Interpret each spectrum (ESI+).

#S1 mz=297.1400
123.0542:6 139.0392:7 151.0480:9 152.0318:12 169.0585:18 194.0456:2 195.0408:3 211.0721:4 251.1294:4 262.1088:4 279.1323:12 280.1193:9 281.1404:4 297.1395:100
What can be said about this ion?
Likely formula C12H22N2O5 ([M+Na]+, ion C12H22N2NaO5+). Another ion of the same compound would help confirm this. Elutes at 1.4 min.

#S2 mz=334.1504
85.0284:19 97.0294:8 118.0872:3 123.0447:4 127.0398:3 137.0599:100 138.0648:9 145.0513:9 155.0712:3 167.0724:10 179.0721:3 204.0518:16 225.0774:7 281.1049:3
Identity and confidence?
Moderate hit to 2-Hydroxy-4-(2-hydroxyethyl)phenyl-beta-D-glucopyranoside, OCCc1ccc(OC2OC(CO)C(O)C(O)C2O)c(O)c1; C14H20O8 as [M+NH4]+. The formula is firmer than the structure. Class: Organic oxygen compounds > Organooxygen compounds. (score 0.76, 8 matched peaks). Elutes at 0.6 min.

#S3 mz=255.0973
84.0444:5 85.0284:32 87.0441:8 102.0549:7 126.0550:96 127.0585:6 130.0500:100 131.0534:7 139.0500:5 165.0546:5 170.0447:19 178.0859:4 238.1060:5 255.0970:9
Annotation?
Main product ions: 170.0447 C7H8NO4+, 130.0500 C5H8NO3+, 126.0550 C6H8NO2+, 85.0284 C4H5O2+. Composition C11H15N2O5+; not identified further. Likely class: Carboxylic acids and derivatives. Elutes at 0.4 min.

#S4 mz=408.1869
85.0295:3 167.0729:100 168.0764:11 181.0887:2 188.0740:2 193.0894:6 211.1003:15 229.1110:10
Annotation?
Composition C17H30NO10+; not identified further. Elutes at 0.8 min.

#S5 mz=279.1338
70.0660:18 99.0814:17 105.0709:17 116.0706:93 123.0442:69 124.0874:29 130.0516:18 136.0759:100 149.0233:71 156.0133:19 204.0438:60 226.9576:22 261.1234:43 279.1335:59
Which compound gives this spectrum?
Assigned ions: 261.1234 C14H17N2O3+, 149.0233 C8H5O3+, 136.0759 C8H10NO+, 123.0442 C7H7O2+, 116.0706 C5H10NO2+, 70.0660 C4H8N+. Ion formula probably C14H19N2O4+. Likely class: Carboxylic acids and derivatives. Elutes at 0.6 min.
Ranked candidates for C14H18N2O4 [M+H]+: tyrosyl-proline, NC(Cc1ccc(O)cc1)C(=O)N1CCCC1C(=O)O 22% | something else 78%

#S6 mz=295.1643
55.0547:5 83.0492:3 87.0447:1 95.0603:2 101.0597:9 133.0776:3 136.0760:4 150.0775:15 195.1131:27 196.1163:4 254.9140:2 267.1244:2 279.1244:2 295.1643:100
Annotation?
Composition C15H23N2O4+; not identified further. Elutes at 1.6 min.

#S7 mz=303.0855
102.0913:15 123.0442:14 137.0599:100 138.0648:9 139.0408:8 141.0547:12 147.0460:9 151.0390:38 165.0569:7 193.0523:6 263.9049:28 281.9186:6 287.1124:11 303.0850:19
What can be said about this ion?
Likely formula C16H14O6 ([M+H]+, ion C16H15O6+). Elutes at 0.8 min.

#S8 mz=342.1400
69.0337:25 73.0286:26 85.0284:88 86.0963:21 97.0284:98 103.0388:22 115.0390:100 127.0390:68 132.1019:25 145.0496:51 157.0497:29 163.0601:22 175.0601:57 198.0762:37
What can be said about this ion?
Composition C12H24NO10+; not identified further. Elutes at 0.3 min.

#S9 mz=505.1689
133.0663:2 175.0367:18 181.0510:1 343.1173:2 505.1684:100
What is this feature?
Main product ions: 181.0510 C9H9O4+, 175.0367 C8H8NaO3+. Likely formula C23H30O11 ([M+Na]+, ion C23H30NaO11+). Elutes at 1.1 min.

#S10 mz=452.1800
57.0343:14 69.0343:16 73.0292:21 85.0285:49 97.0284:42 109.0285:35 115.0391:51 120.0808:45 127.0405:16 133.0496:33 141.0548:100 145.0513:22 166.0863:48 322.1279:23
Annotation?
Peaks explained: 166.0863 C9H12NO2+, 141.0548 C7H9O3+, 115.0391 C5H7O3+, 85.0285 C4H5O2+. Composition C18H30NO12+; not identified further. Elutes at 0.5 min.

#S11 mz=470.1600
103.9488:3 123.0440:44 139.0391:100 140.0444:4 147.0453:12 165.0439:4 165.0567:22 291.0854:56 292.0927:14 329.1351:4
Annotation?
Not annotated. Elutes at 1.2 min.

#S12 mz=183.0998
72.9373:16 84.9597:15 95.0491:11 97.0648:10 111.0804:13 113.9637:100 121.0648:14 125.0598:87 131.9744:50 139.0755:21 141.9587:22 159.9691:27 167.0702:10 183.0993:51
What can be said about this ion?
Unassigned. Elutes at 0.9 min.

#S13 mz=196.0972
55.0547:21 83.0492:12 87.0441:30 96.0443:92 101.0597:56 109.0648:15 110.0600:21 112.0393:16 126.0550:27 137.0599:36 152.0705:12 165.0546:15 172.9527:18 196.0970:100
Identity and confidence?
Composition C10H14NO3+; not identified further. Elutes at 0.4 min.

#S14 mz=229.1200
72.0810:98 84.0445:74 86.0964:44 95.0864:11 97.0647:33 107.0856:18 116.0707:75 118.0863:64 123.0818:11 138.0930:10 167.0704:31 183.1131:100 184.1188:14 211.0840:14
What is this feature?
Likely formula C10H16N2O4 ([M+H]+, ion C10H17N2O4+). Likely class: Carboxylic acids and derivatives. Elutes at 1.0 min.
Ranked candidates for C10H16N2O4 [M+H]+: Pyroglutamylvaline, CC(C)C(NC(=O)C1CCC(=O)N1)C(=O)O 14% | something else 86%

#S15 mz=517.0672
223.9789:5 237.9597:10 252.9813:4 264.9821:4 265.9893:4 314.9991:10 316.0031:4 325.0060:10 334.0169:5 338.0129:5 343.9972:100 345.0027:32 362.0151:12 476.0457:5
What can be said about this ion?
Unassigned. Elutes at 1.2 min.

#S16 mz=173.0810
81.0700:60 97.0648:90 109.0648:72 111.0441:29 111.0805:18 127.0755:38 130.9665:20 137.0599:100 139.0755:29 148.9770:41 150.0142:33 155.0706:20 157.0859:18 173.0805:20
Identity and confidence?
Composition C8H13O4+; not identified further. Elutes at 1.2 min.

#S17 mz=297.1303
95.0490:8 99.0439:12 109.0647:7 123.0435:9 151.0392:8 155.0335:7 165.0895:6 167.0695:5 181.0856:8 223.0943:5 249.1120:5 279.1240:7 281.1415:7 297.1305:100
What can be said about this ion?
Composition C13H22NaO6+; not identified further. Another ion of the same compound would help confirm this. Elutes at 1.9 min.

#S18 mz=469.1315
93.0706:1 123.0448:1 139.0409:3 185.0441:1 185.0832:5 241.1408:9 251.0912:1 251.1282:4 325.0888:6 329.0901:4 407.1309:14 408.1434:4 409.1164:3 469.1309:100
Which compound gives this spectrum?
Likely formula C19H26O12 ([M+Na]+, ion C19H26NaO12+). Elutes at 1.7 min.
Ranked candidates for C19H26O12 [M+Na]+: COc1cc(OC2OC(COC(=O)CC(C)(O)CC(=O)O)C(O)C(O)C2O)ccc1O 53% | something else 47%

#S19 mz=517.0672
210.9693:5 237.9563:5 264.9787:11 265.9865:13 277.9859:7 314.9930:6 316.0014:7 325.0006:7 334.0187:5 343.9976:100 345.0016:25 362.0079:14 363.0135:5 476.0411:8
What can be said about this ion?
Unassigned. Elutes at 1.4 min.

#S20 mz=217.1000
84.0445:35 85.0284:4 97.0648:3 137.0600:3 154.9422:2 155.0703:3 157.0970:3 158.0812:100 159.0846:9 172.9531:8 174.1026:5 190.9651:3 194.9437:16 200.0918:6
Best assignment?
No annotation. Elutes at 0.6 min.

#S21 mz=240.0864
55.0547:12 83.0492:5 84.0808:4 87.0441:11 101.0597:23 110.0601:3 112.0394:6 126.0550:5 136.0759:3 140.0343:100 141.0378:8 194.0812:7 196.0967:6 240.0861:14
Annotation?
Likely formula C11H13NO5 ([M+H]+, ion C11H14NO5+). Likely class: Pyridines and derivatives. Elutes at 0.4 min.

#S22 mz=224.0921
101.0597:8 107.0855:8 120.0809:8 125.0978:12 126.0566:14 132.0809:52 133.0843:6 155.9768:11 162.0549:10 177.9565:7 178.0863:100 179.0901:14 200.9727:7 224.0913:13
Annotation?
Assigned ions: 178.0863 C10H12NO2+, 162.0549 C9H8NO2+, 132.0809 C9H10N+. Likely formula C11H13NO4 ([M+H]+, ion C11H14NO4+). Likely class: Carboxylic acids and derivatives. Elutes at 0.5 min.
Ranked candidates for C11H13NO4 [M+H]+: 2-(carboxymethylamino)-3-phenylpropanoic acid, O=C(O)CNC(Cc1ccccc1)C(=O)O 10% | something else 90%

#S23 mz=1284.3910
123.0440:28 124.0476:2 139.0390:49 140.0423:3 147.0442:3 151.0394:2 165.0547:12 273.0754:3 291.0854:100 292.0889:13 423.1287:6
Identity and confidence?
Not annotated. Elutes at 1.5 min.

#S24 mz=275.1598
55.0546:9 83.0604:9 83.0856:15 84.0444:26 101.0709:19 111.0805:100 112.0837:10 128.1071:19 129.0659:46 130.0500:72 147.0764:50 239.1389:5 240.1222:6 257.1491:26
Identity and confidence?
Likely formula C12H22N2O5 ([M+H]+, ion C12H23N2O5+). Likely class: Carboxylic acids and derivatives. Elutes at 1.5 min.
Ranked candidates for C12H22N2O5 [M+H]+: N(2)-(3-hydroxy-3-methylhexanoyl)-glutamine, CCCC(C)(O)CC(=O)NC(CCC(N)=O)C(=O)O 30% | 5-amino-2-(3-hydroxyheptanoylamino)-5-oxopentanoic acid, CCCCC(O)CC(=O)NC(CCC(N)=O)C(=O)O (in silico) 3% | something else 67%

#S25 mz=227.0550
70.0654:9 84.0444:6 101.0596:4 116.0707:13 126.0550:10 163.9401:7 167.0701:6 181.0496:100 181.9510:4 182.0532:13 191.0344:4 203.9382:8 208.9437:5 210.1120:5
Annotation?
Likely formula C10H10O6 ([M+H]+, ion C10H11O6+). Elutes at 0.6 min.

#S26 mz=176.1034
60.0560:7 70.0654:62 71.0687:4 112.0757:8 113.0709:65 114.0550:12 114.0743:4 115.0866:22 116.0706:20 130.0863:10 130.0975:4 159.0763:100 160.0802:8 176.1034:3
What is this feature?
Neutral losses: H3N (ammonia) to 159.0763. C6H13N3O3, seen as [M+H]+. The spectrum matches Citrulline, C(=O)(O)C(N)CCCNC(N)=O (MSI level 2). Regioisomers cannot be ruled out by MS2. (Organic acids and derivatives > Carboxylic acids and derivatives). Elutes at 0.3 min.

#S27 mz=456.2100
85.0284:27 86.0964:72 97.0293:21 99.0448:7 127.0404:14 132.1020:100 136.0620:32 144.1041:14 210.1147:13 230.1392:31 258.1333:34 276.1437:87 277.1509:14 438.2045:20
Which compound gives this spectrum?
Fragments: 276.1437 C12H22NO6+, 132.1020 C6H14NO2+, 86.0964 C5H12N+. Likely formula C18H33NO12 ([M+H]+, ion C18H34NO12+). Elutes at 0.4 min.
Ranked candidates for C18H33NO12 [M+H]+: CC(C)CC(NCC1(O)OC(CO)C(OC2OC(CO)C(O)C(O)C2O)C1O)C(=O)O 10% | CC(C)CC(NCC1(O)OCC(O)C(OC2OC(CO)C(O)C(O)C2O)C1O)C(=O)O 8% | something else 82%

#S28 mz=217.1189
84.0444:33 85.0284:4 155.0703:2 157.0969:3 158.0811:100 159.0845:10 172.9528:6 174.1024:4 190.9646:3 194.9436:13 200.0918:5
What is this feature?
Fragment formulas: 200.0918 C9H14NO4+, 158.0811 C7H12NO3+, 157.0969 C7H13N2O2+, 84.0444 C4H6NO+. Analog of Aceglutamide (CC(=O)NC(CCC(N)=O)C(=O)O); mass difference +28.0313, +C2H4. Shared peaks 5, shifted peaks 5. So [M+H]+ of C9H16N2O4. The scaffold is a hypothesis. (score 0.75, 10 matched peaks). Elutes at 0.6 min.

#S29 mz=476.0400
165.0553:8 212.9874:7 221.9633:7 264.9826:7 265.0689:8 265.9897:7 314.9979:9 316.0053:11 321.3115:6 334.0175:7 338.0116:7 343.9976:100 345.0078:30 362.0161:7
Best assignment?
Not annotated. Elutes at 1.3 min.

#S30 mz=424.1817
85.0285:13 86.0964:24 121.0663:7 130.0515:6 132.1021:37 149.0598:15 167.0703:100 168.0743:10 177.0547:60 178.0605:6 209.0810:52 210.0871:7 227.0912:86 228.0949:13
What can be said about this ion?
Composition C17H30NO11+; not identified further. Elutes at 0.4 min.

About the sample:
Sample origin: Homo sapiens
Acquired on: Q Exactive
Preparation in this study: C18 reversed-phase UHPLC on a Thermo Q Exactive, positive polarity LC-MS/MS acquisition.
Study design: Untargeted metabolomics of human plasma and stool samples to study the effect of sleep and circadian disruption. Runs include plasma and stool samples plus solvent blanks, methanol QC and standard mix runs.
This injection: material: feces; method: C18 RP-UHPLC, positive mode, Q Exactive
Data set: ONR HumanStudy
